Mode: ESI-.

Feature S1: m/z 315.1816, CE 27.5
59.014	41	C2H3O2-
71.014	100	C3H3O2-
73.030	24	C3H5O2-
83.014	12	C4H3O2-
85.030	42	C4H5O2-
89.025	25	C3H5O3-
99.009	14	C4H3O3-
101.025	53	C4H5O3-
113.025	41	C5H5O3-
161.046	16	C6H9O5- (loss of C10H18O)
Assignment: Ion C16H27O6-, likely [M-H]- of C16H28O6; structure open. Likely class: Prenol lipids.
Ranked candidates for C16H28O6 [M-H]-: CC1=CCC(C(C)(C)OC2OC(CO)C(O)C(O)C2O)CC1 (5%) | CC1(C)C2CCC1(C)C(OC1OC(CO)C(O)C(O)C1O)C2 (4%) | Perilloside C, C=C(C)C1CCC(COC2OC(CO)C(O)C(O)C2O)CC1 (4%) | Geranyl beta-D-glucopyranoside, CC(C)=CCCC(C)=CCOC1OC(CO)C(O)C(O)C1O (4%) | not listed (83%)

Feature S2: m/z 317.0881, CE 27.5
59.014	2	C2H3O2-
111.009	8	C5H3O3-
139.004	38
140.012	88	C6H4O4-•
150.042	4
153.019	7
154.027	17
155.035	100	C7H7O4- (loss of C6H10O5)
156.039	4
317.086	5	C13H17O9- (precursor)
Assignment: Level 3: related to the [M-H]- ion of 2-(3-hydroxy-5-methoxyphenoxy)-6-(hydroxymethyl)oxane-3,4,5-triol, COc1cc(O)cc(OC2OC(CO)C(O)C(O)C2O)c1, with +O (+15.9949 Da). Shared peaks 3, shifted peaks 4. So [M-H]- of C13H18O9. The link is tentative. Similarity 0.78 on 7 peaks.

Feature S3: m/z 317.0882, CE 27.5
74.025	5
111.009	2
139.004	7
140.012	90	C6H4O4-•
141.015	2
143.119	2
155.035	100	C7H7O4- (loss of C6H10O5)
156.038	4
274.141	3
317.089	5	C13H17O9- (precursor)
Assignment: Ion C13H17O9-, likely [M-H]- of C13H18O9; structure open. Likely class: Organooxygen compounds.

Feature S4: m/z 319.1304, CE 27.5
59.014	10	C2H3O2-
112.041	13	C5H6NO2-
123.033	20	C6H5NO2-•
124.041	16	C6H6NO2- (loss of C10H13NO3)
136.077	42	C8H10NO- (loss of C8H9NO4)
138.056	100	C7H8NO2- (loss of C9H11NO3)
182.046	10	C8H8NO4- (loss of C8H11NO)
184.062	26	C8H10NO4- (loss of C8H9NO)
257.131	8	C15H17N2O2- (loss of CH2O3)
319.131	8	C16H19N2O5- (precursor)
Assignment: The ion is C16H19N2O5-.

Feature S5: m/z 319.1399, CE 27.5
59.014	100	C2H3O2-
71.014	85	C3H3O2-
73.030	19	C3H5O2-
85.030	33	C4H5O2-
89.025	50	C3H5O3-
101.025	58	C4H5O3-
113.025	32	C5H5O3-
119.035	24	C4H7O4-
161.046	15	C6H9O5- (loss of C8H14O3)
319.140	53	C14H23O8- (precursor)
Assignment: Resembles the [M-H]- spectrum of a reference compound (CC1=C(COC2OC(CO)C(O)C(O)C2O)C(C(CO)C(=O)O)CC1, m/z 361.1504); the precursor differs by -C2H2O. 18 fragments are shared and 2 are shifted. Ion C14H23O8-, neutral C14H24O8. The link is tentative.

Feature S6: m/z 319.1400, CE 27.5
59.014	100	C2H3O2-
71.014	63	C3H3O2-
72.993	5	C2HO3-
85.030	12	C4H5O2-
89.025	63	C3H5O3-
101.025	38	C4H5O3-
113.025	20	C5H5O3-
119.035	35	C4H7O4-
201.113	5	C10H17O4- (loss of C4H6O4)
319.140	37	C14H23O8- (precursor)
Assignment: Ion C14H23O8-, likely [M-H]- of C14H24O8; structure open.

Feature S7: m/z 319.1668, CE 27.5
58.030	8	C2H4NO-
91.056	9	C7H7-
129.104	86	C6H13N2O- (loss of C11H10O3)
147.045	30	C9H7O2- (loss of C8H16N2O2)
154.088	15	C8H12NO2- (loss of C9H11NO2)
164.072	80	C9H10NO2- (loss of C8H13NO2)
171.114	69	C8H15N2O2- (loss of C9H8O2)
233.166	43	C14H21N2O- (loss of C3H2O3)
275.176	7
319.167	100	C17H23N2O4- (precursor)
Assignment: The ion is C17H23N2O4-. Likely class: Carboxylic acids and derivatives.

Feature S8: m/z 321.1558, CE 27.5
59.014	36	C2H3O2-
69.095	8
71.014	23	C3H3O2-
89.025	19	C3H5O3-
101.025	14	C4H5O3-
113.024	9	C5H5O3-
113.097	30	C7H13O-
119.035	8	C4H7O4-
159.103	77	C8H15O3- (loss of C6H10O5)
321.156	100	C14H25O8- (precursor)
Assignment: Ion C14H25O8-, likely [M-H]- of C14H26O8; structure open.
Ranked candidates for C14H26O8 [M-H]-: CCCCCCC(OC1OC(CO)C(O)C(O)C1O)C(=O)O (in silico) (16%) | not listed (84%)

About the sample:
Study organism: Platycodon grandiflorus
Mass spectrometer: Q Exactive
Title: Reference metabolome of Platycodon grandiflorus, several tissues, redundant spectra removed
